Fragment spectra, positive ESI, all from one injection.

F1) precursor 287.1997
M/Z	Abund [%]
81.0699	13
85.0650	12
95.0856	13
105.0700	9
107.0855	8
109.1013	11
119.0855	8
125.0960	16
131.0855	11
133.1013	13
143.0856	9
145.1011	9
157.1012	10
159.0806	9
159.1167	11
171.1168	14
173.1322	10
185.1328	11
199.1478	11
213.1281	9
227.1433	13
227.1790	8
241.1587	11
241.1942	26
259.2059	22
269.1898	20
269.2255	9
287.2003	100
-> The ion is C19H27O2+. Observed at 6.3 min.
Peak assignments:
- 81.0699 C6H9+
- 85.0650 C5H9O+
- 95.0856 C7H11+
- 105.0700 C8H9+
- 107.0855 C8H11+
- 109.1013 C8H13+
- 119.0855 C9H11+
- 125.0960 C8H13O+
- 131.0855 C10H11+
- 133.1013 C10H13+
- 143.0856 C11H11+
- 145.1011 C11H13+
- 157.1012 C12H13+
- 159.0806 C11H11O+
- 159.1167 C12H15+
- 171.1168 C13H15+
- 173.1322 C13H17+
- 185.1328 C14H17+
- 199.1478 C15H19+ loss of C4H8O2
- 213.1281 C15H17O+ loss of C4H10O
- 227.1433 C16H19O+ loss of C3H8O
- 227.1790 C17H23+ loss of C2H4O2
- 241.1587 C17H21O+ loss of C2H6O
- 241.1942 C18H25+ loss of CH2O2
- 259.2059 C18H27O+ loss of CO
- 269.1898 C19H25O+ loss of H2O
- 287.2003 C19H27O2+ (precursor)

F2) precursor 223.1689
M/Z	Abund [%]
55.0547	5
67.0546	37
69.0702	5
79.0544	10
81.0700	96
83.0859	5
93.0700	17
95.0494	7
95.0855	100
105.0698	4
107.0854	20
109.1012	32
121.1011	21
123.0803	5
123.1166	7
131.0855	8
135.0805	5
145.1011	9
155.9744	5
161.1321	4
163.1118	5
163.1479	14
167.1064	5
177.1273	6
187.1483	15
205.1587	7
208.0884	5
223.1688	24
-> The ion is C14H23O2+. Observed at 6.3 min.
Peak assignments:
- 55.0547 C4H7+
- 67.0546 C5H7+
- 69.0702 C5H9+
- 79.0544 C6H7+
- 81.0700 C6H9+
- 83.0859 C6H11+
- 93.0700 C7H9+
- 95.0494 C6H7O+
- 95.0855 C7H11+
- 105.0698 C8H9+
- 107.0854 C8H11+
- 109.1012 C8H13+
- 121.1011 C9H13+
- 123.0803 C8H11O+
- 123.1166 C9H15+
- 135.0805 C9H11O+ loss of C5H12O
- 145.1011 C11H13+ loss of C3H10O2
- 161.1321 C12H17+ loss of C2H6O2
- 163.1118 C11H15O+ loss of C3H8O
- 163.1479 C12H19+ loss of C2H4O2
- 167.1064 C10H15O2+ loss of C4H8
- 177.1273 C12H17O+ loss of C2H6O
- 187.1483 C14H19+ loss of 2 H2O
- 205.1587 C14H21O+ loss of H2O
- 223.1688 C14H23O2+ (precursor)

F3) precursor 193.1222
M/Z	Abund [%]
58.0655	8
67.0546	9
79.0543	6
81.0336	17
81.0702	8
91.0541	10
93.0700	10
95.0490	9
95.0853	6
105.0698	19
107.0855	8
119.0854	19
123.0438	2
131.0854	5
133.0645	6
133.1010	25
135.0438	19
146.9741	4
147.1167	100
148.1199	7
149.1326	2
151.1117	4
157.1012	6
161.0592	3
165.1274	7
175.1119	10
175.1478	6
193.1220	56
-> C12H17O2+; most likely C12H16O2 as [M+H]+. No structure assigned. Observed at 6.3 min.
Ranked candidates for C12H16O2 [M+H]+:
- Senkyunolide A, CCCCC1OC(=O)C2=C1CCC=C2 20%
- 5-methyl-2-oxatricyclo[6.3.1.04,12]dodec-7-en-3-one, CC1CC=C2CCCC3OC(=O)C1C23 8%
- CCC1(C)C2OC(=O)C3C=CCCC321 3%
- other 69%
Peak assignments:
- 67.0546 C5H7+
- 79.0543 C6H7+
- 81.0336 C5H5O+
- 81.0702 C6H9+
- 91.0541 C7H7+
- 93.0700 C7H9+
- 95.0490 C6H7O+ loss of C6H10O
- 95.0853 C7H11+ loss of C5H6O2
- 105.0698 C8H9+ loss of C4H8O2
- 107.0855 C8H11+ loss of C4H6O2
- 119.0854 C9H11+ loss of C3H6O2
- 131.0854 C10H11+ loss of C2H6O2
- 133.0645 C9H9O+ loss of C3H8O
- 133.1010 C10H13+ loss of C2H4O2
- 135.0438 C8H7O2+ loss of C4H10
- 147.1167 C11H15+ loss of CH2O2
- 151.1117 C10H15O+ loss of C2H2O
- 157.1012 C12H13+ loss of 2 H2O
- 165.1274 C11H17O+ loss of CO
- 175.1119 C12H15O+ loss of H2O
- 193.1220 C12H17O2+ (precursor)

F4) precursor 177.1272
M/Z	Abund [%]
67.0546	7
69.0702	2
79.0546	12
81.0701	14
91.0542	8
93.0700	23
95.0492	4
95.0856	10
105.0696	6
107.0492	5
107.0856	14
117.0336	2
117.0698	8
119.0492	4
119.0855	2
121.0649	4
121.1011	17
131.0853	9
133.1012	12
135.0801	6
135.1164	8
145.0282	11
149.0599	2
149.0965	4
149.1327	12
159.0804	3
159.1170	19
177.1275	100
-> The ion is C12H17O+. Observed at 6.4 min.
Peak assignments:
- 67.0546 C5H7+
- 69.0702 C5H9+
- 79.0546 C6H7+ loss of C6H10O
- 81.0701 C6H9+ loss of C6H8O
- 91.0542 C7H7+ loss of C5H10O
- 93.0700 C7H9+ loss of C5H8O
- 95.0492 C6H7O+ loss of C6H10
- 95.0856 C7H11+ loss of C5H6O
- 105.0696 C8H9+ loss of C4H8O
- 107.0492 C7H7O+ loss of C5H10
- 107.0856 C8H11+ loss of C4H6O
- 117.0698 C9H9+ loss of C3H8O
- 119.0492 C8H7O+ loss of C4H10
- 119.0855 C9H11+ loss of C3H6O
- 121.0649 C8H9O+ loss of C4H8
- 121.1011 C9H13+ loss of C3H4O
- 131.0853 C10H11+ loss of C2H6O
- 133.1012 C10H13+ loss of C2H4O
- 135.0801 C9H11O+ loss of C3H6
- 135.1164 C10H15+ loss of C2H2O
- 149.0965 C10H13O+ loss of C2H4
- 149.1327 C11H17+ loss of CO
- 159.1170 C12H15+ loss of H2O
- 177.1275 C12H17O+ (precursor)

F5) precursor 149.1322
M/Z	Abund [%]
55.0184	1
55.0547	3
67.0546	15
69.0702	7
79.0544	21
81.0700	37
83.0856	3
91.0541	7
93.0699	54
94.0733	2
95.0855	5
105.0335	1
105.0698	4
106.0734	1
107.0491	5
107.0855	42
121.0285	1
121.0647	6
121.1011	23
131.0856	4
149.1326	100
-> The ion is C11H17+. Observed at 6.5 min.
Peak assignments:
- 55.0547 C4H7+ loss of C7H10
- 67.0546 C5H7+ loss of C6H10
- 69.0702 C5H9+ loss of C6H8
- 79.0544 C6H7+ loss of C5H10
- 81.0700 C6H9+ loss of C5H8
- 83.0856 C6H11+ loss of C5H6
- 91.0541 C7H7+ loss of C4H10
- 93.0699 C7H9+ loss of C4H8
- 95.0855 C7H11+ loss of C4H6
- 105.0698 C8H9+ loss of C3H8
- 107.0855 C8H11+ loss of C3H6
- 121.1011 C9H13+ loss of C2H4
- 149.1326 C11H17+ (precursor)

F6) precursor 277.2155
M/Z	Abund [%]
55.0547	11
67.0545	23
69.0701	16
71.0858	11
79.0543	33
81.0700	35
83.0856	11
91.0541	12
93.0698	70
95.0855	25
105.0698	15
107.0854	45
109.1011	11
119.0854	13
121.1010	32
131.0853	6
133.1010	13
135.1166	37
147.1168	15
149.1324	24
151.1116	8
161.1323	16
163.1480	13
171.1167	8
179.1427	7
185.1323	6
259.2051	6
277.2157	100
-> The ion is C18H29O2+. Observed at 6.5 min.
Peak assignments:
- 55.0547 C4H7+
- 67.0545 C5H7+
- 69.0701 C5H9+
- 71.0858 C5H11+
- 79.0543 C6H7+
- 81.0700 C6H9+
- 83.0856 C6H11+
- 91.0541 C7H7+
- 93.0698 C7H9+
- 95.0855 C7H11+
- 105.0698 C8H9+
- 107.0854 C8H11+
- 109.1011 C8H13+
- 119.0854 C9H11+
- 121.1010 C9H13+
- 131.0853 C10H11+
- 133.1010 C10H13+
- 135.1166 C10H15+
- 147.1168 C11H15+
- 149.1324 C11H17+
- 151.1116 C10H15O+
- 161.1323 C12H17+
- 163.1480 C12H19+
- 179.1427 C12H19O+ loss of C6H10O
- 259.2051 C18H27O+ loss of H2O
- 277.2157 C18H29O2+ (precursor)

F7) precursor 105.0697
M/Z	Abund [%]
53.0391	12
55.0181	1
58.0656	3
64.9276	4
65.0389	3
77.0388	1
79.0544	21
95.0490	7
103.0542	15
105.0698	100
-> The ion is C8H9+. Observed at 6.6 min.
Peak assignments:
- 53.0391 C4H5+ loss of C4H4
- 65.0389 C5H5+ loss of C3H4
- 79.0544 C6H7+ loss of C2H2
- 105.0698 C8H9+ (precursor)

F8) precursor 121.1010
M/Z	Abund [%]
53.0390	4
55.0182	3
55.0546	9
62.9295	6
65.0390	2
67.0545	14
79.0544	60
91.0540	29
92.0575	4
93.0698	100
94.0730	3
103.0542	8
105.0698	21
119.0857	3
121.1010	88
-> The ion is C9H13+. Observed at 6.6 min.
Peak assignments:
- 55.0546 C4H7+ loss of C5H6
- 67.0545 C5H7+ loss of C4H6
- 79.0544 C6H7+ loss of C3H6
- 91.0540 C7H7+ loss of C2H6
- 93.0698 C7H9+ loss of C2H4
- 105.0698 C8H9+ loss of CH4
- 121.1010 C9H13+ (precursor)

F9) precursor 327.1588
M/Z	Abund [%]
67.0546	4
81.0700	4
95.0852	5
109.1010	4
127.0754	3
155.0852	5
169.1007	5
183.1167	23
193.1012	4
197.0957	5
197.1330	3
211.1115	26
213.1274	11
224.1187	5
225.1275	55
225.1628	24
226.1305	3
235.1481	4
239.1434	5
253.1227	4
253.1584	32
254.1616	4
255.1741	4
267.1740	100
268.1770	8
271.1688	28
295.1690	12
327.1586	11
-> The ion is C20H23O4+. Observed at 6.7 min.
Peak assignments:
- 95.0852 C7H11+
- 109.1010 C8H13+
- 155.0852 C12H11+
- 169.1007 C13H13+
- 183.1167 C14H15+
- 197.0957 C14H13O+
- 211.1115 C15H15O+
- 213.1274 C15H17O+
- 225.1275 C16H17O+
- 225.1628 C17H21+
- 239.1434 C17H19O+ loss of C3H4O3
- 253.1584 C18H21O+ loss of C2H2O3
- 255.1741 C18H23O+ loss of C2O3
- 271.1688 C18H23O2+ loss of C2O2
- 327.1586 C20H23O4+ (precursor)

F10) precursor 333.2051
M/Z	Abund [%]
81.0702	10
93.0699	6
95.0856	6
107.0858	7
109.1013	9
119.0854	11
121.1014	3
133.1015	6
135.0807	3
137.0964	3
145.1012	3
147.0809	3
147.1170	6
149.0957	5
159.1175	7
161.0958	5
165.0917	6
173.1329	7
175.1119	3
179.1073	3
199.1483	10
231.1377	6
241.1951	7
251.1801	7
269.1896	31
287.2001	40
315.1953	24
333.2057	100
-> The ion is C20H29O4+. Observed at 6.7 min.
Peak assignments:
- 81.0702 C6H9+
- 93.0699 C7H9+
- 95.0856 C7H11+
- 107.0858 C8H11+
- 109.1013 C8H13+
- 119.0854 C9H11+
- 121.1014 C9H13+
- 133.1015 C10H13+
- 135.0807 C9H11O+
- 137.0964 C9H13O+
- 145.1012 C11H13+
- 147.0809 C10H11O+
- 147.1170 C11H15+
- 149.0957 C10H13O+
- 159.1175 C12H15+
- 161.0958 C11H13O+
- 165.0917 C10H13O2+
- 173.1329 C13H17+
- 175.1119 C12H15O+
- 179.1073 C11H15O2+
- 199.1483 C15H19+
- 231.1377 C15H19O2+
- 241.1951 C18H25+ loss of C2H4O4
- 251.1801 C19H23+ loss of CH6O4
- 269.1896 C19H25O+ loss of CH2O2 + H2O
- 287.2001 C19H27O2+ loss of CH2O2
- 315.1953 C20H27O3+ loss of H2O
- 333.2057 C20H29O4+ (precursor)

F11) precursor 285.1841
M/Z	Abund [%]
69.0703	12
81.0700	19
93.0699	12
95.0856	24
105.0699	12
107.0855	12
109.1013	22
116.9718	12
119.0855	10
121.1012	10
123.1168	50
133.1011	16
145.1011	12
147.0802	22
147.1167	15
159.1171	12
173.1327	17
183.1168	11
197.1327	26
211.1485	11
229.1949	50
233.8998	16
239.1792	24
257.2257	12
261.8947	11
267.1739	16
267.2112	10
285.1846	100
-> The ion is C19H25O2+. Observed at 6.7 min.
Peak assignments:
- 69.0703 C5H9+
- 81.0700 C6H9+
- 93.0699 C7H9+
- 95.0856 C7H11+
- 105.0699 C8H9+
- 107.0855 C8H11+
- 109.1013 C8H13+
- 119.0855 C9H11+
- 121.1012 C9H13+
- 123.1168 C9H15+
- 133.1011 C10H13+
- 145.1011 C11H13+
- 147.0802 C10H11O+
- 147.1167 C11H15+
- 159.1171 C12H15+
- 173.1327 C13H17+
- 183.1168 C14H15+
- 197.1327 C15H17+ loss of C4H8O2
- 211.1485 C16H19+ loss of C3H6O2
- 229.1949 C17H25+ loss of C2O2
- 239.1792 C18H23+ loss of CH2O2
- 267.1739 C19H23O+ loss of H2O
- 285.1846 C19H25O2+ (precursor)

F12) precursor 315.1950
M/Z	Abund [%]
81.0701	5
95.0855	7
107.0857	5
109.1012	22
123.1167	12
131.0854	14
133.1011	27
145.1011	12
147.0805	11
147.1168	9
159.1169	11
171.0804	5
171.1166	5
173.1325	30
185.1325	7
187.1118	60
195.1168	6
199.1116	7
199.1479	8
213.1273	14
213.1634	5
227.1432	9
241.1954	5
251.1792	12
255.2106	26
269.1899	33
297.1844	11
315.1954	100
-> The ion is C20H27O3+. Likely class: Prenol lipids. Observed at 6.8 min.
Peak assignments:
- 81.0701 C6H9+
- 95.0855 C7H11+
- 107.0857 C8H11+
- 109.1012 C8H13+
- 123.1167 C9H15+
- 131.0854 C10H11+
- 133.1011 C10H13+
- 145.1011 C11H13+
- 147.0805 C10H11O+
- 147.1168 C11H15+
- 159.1169 C12H15+
- 171.0804 C12H11O+
- 171.1166 C13H15+
- 173.1325 C13H17+
- 185.1325 C14H17+
- 187.1118 C13H15O+
- 195.1168 C15H15+
- 199.1116 C14H15O+
- 199.1479 C15H19+
- 213.1273 C15H17O+
- 213.1634 C16H21+
- 227.1432 C16H19O+ loss of C4H8O2
- 241.1954 C18H25+ loss of C2H2O3
- 251.1792 C19H23+ loss of CH2O2 + H2O
- 269.1899 C19H25O+ loss of CH2O2
- 297.1844 C20H25O2+ loss of H2O
- 315.1954 C20H27O3+ (precursor)

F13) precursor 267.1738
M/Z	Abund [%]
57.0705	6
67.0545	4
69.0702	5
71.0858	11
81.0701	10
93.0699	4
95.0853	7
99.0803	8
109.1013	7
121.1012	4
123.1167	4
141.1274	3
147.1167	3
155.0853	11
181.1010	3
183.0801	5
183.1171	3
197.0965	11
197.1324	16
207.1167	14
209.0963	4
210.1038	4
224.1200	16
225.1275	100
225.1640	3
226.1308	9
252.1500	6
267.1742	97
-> The ion is C19H23O+. Observed at 6.9 min.
Peak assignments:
- 57.0705 C4H9+
- 67.0545 C5H7+
- 69.0702 C5H9+
- 71.0858 C5H11+
- 81.0701 C6H9+
- 93.0699 C7H9+
- 95.0853 C7H11+
- 99.0803 C6H11O+
- 109.1013 C8H13+
- 155.0853 C12H11+
- 183.0801 C13H11O+ loss of C6H12
- 197.0965 C14H13O+ loss of C5H10
- 197.1324 C15H17+ loss of C4H6O
- 207.1167 C16H15+ loss of C3H8O
- 224.1200 C16H16O+•
- 225.1275 C16H17O+ loss of C3H6
- 267.1742 C19H23O+ (precursor)

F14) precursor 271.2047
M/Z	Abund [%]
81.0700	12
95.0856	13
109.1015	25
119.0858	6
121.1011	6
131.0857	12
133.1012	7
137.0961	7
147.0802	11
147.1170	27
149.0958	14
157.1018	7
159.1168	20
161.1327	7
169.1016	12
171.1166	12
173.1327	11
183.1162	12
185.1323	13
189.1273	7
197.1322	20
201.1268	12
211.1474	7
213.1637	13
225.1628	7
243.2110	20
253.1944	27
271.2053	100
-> The ion is C19H27O+. Observed at 6.9 min.
Peak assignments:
- 81.0700 C6H9+
- 95.0856 C7H11+
- 109.1015 C8H13+
- 119.0858 C9H11+
- 121.1011 C9H13+
- 131.0857 C10H11+
- 133.1012 C10H13+
- 137.0961 C9H13O+
- 147.0802 C10H11O+
- 147.1170 C11H15+
- 149.0958 C10H13O+
- 157.1018 C12H13+
- 159.1168 C12H15+
- 161.1327 C12H17+
- 169.1016 C13H13+
- 171.1166 C13H15+
- 173.1327 C13H17+ loss of C6H10O
- 183.1162 C14H15+ loss of C5H12O
- 185.1323 C14H17+ loss of C5H10O
- 189.1273 C13H17O+ loss of C6H10
- 197.1322 C15H17+ loss of C4H10O
- 201.1268 C14H17O+ loss of C5H10
- 211.1474 C16H19+ loss of C3H8O
- 213.1637 C16H21+ loss of C3H6O
- 225.1628 C17H21+ loss of C2H6O
- 243.2110 C18H27+ loss of CO
- 253.1944 C19H25+ loss of H2O
- 271.2053 C19H27O+ (precursor)

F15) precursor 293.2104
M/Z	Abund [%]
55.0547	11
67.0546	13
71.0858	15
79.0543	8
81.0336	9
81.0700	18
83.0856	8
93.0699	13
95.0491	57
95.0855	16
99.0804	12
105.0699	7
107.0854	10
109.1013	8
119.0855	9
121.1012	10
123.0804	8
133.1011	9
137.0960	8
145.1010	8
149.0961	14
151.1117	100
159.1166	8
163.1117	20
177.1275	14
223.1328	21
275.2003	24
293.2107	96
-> The ion is C18H29O3+. Observed at 6.9 min.
Peak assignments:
- 55.0547 C4H7+
- 67.0546 C5H7+
- 71.0858 C5H11+
- 79.0543 C6H7+
- 81.0336 C5H5O+
- 81.0700 C6H9+
- 83.0856 C6H11+
- 93.0699 C7H9+
- 95.0491 C6H7O+
- 95.0855 C7H11+
- 99.0804 C6H11O+
- 105.0699 C8H9+
- 107.0854 C8H11+
- 109.1013 C8H13+
- 119.0855 C9H11+
- 121.1012 C9H13+
- 123.0804 C8H11O+
- 133.1011 C10H13+
- 137.0960 C9H13O+
- 145.1010 C11H13+
- 149.0961 C10H13O+
- 151.1117 C10H15O+
- 159.1166 C12H15+
- 163.1117 C11H15O+
- 177.1275 C12H17O+
- 223.1328 C13H19O3+ loss of C5H10
- 275.2003 C18H27O2+ loss of H2O
- 293.2107 C18H29O3+ (precursor)

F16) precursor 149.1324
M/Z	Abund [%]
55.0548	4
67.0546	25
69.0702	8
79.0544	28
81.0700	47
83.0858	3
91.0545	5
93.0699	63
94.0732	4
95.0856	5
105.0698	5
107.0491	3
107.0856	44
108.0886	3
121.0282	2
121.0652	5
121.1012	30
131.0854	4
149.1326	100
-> The ion is C11H17+. Observed at 7.0 min.
Peak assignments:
- 55.0548 C4H7+ loss of C7H10
- 67.0546 C5H7+ loss of C6H10
- 69.0702 C5H9+ loss of C6H8
- 79.0544 C6H7+ loss of C5H10
- 81.0700 C6H9+ loss of C5H8
- 83.0858 C6H11+ loss of C5H6
- 91.0545 C7H7+ loss of C4H10
- 93.0699 C7H9+ loss of C4H8
- 95.0856 C7H11+ loss of C4H6
- 105.0698 C8H9+ loss of C3H8
- 107.0856 C8H11+ loss of C3H6
- 121.1012 C9H13+ loss of C2H4
- 149.1326 C11H17+ (precursor)

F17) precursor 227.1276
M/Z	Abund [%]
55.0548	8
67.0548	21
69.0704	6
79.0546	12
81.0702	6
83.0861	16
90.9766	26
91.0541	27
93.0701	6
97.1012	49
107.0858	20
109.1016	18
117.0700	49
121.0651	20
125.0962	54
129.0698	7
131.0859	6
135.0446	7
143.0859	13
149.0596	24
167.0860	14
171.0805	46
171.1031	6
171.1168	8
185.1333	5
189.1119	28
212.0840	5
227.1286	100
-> The ion is C12H19O4+. Observed at 7.0 min.
Peak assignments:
- 55.0548 C4H7+
- 67.0548 C5H7+
- 69.0704 C5H9+
- 79.0546 C6H7+
- 81.0702 C6H9+
- 83.0861 C6H11+
- 91.0541 C7H7+
- 93.0701 C7H9+
- 97.1012 C7H13+
- 107.0858 C8H11+
- 109.1016 C8H13+
- 117.0700 C9H9+
- 121.0651 C8H9O+
- 125.0962 C8H13O+
- 129.0698 C10H9+ loss of C2H10O4
- 131.0859 C10H11+ loss of C2H8O4
- 143.0859 C11H11+ loss of CH8O4
- 149.0596 C9H9O2+ loss of C3H10O2
- 189.1119 C9H17O4+ loss of C3H2
- 227.1286 C12H19O4+ (precursor)

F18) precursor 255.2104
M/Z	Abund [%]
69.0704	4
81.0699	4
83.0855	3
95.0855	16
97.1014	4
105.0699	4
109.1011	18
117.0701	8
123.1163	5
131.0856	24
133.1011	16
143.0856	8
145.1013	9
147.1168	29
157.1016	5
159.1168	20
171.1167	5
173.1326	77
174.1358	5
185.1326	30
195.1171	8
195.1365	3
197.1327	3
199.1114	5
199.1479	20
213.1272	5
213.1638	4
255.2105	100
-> The ion is C19H27+. Observed at 7.1 min.
Ranked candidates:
- 18-Norabieta-8,11,13-trien-4-ol, CC(C)c1ccc2c(c1)CCC1C(C)(O)CCCC21C as [M+H-H2O]+ 30%
- C=C1CCCC2(C)c3ccc(C(C)C)cc3CCC12 as [M+H]+ 17%
- CC1=CCC2(C)c3ccc(C(C)C)cc3CCC2C1 as [M+H]+ 4%
- other 49%
Peak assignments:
- 69.0704 C5H9+
- 81.0699 C6H9+
- 83.0855 C6H11+
- 95.0855 C7H11+
- 97.1014 C7H13+
- 105.0699 C8H9+
- 109.1011 C8H13+
- 117.0701 C9H9+
- 123.1163 C9H15+
- 131.0856 C10H11+
- 133.1011 C10H13+
- 143.0856 C11H11+
- 145.1013 C11H13+
- 147.1168 C11H15+
- 157.1016 C12H13+ loss of C7H14
- 159.1168 C12H15+ loss of C7H12
- 171.1167 C13H15+ loss of C6H12
- 173.1326 C13H17+ loss of C6H10
- 185.1326 C14H17+ loss of C5H10
- 199.1479 C15H19+ loss of C4H8
- 213.1638 C16H21+ loss of C3H6
- 255.2105 C19H27+ (precursor)

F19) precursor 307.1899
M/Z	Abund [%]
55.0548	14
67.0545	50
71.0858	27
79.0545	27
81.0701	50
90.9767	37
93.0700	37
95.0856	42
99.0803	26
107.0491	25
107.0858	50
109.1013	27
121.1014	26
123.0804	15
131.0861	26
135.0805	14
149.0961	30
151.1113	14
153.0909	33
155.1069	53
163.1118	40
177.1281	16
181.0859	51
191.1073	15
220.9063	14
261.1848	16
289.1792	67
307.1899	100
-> The ion is C18H27O4+. Observed at 7.1 min.
Peak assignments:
- 55.0548 C4H7+
- 67.0545 C5H7+
- 71.0858 C5H11+
- 79.0545 C6H7+
- 81.0701 C6H9+
- 93.0700 C7H9+
- 95.0856 C7H11+
- 99.0803 C6H11O+
- 107.0491 C7H7O+
- 107.0858 C8H11+
- 109.1013 C8H13+
- 121.1014 C9H13+
- 123.0804 C8H11O+
- 131.0861 C10H11+
- 135.0805 C9H11O+
- 149.0961 C10H13O+
- 151.1113 C10H15O+
- 153.0909 C9H13O2+
- 155.1069 C9H15O2+
- 163.1118 C11H15O+
- 177.1281 C12H17O+
- 181.0859 C10H13O3+
- 191.1073 C12H15O2+
- 261.1848 C17H25O2+ loss of CH2O2
- 289.1792 C18H25O3+ loss of H2O
- 307.1899 C18H27O4+ (precursor)

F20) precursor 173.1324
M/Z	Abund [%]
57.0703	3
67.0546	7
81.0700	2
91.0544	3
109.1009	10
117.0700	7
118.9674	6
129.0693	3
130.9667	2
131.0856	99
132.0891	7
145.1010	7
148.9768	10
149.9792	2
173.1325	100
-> The ion is C13H17+. Observed at 7.1 min.
Ranked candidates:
- 1,1,6-Trimethyl-1,2-dihydronaphthalene, Cc1ccc2c(c1)C=CCC2(C)C as [M+H]+ 19%
- 4,6,7-trimethyl-1,2,3,4-tetrahydronaphthalen-1-ol, Cc1cc2c(cc1C)C(O)CCC2C as [M+H-H2O]+ 9%
- 2,2,4,7-tetramethyl-1,3-dihydroinden-1-ol, Cc1ccc(C)c2c1CC(C)(C)C2O as [M+H-H2O]+ 5%
- other 67%
Peak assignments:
- 67.0546 C5H7+
- 109.1009 C8H13+ loss of C5H4
- 117.0700 C9H9+ loss of C4H8
- 131.0856 C10H11+ loss of C3H6
- 145.1010 C11H13+ loss of C2H4
- 173.1325 C13H17+ (precursor)

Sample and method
MS platform: Q Exactive
Preparation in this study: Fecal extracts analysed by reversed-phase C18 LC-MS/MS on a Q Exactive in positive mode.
Run type: medium control
Title: ONR Primary - Rat - fecal
Repository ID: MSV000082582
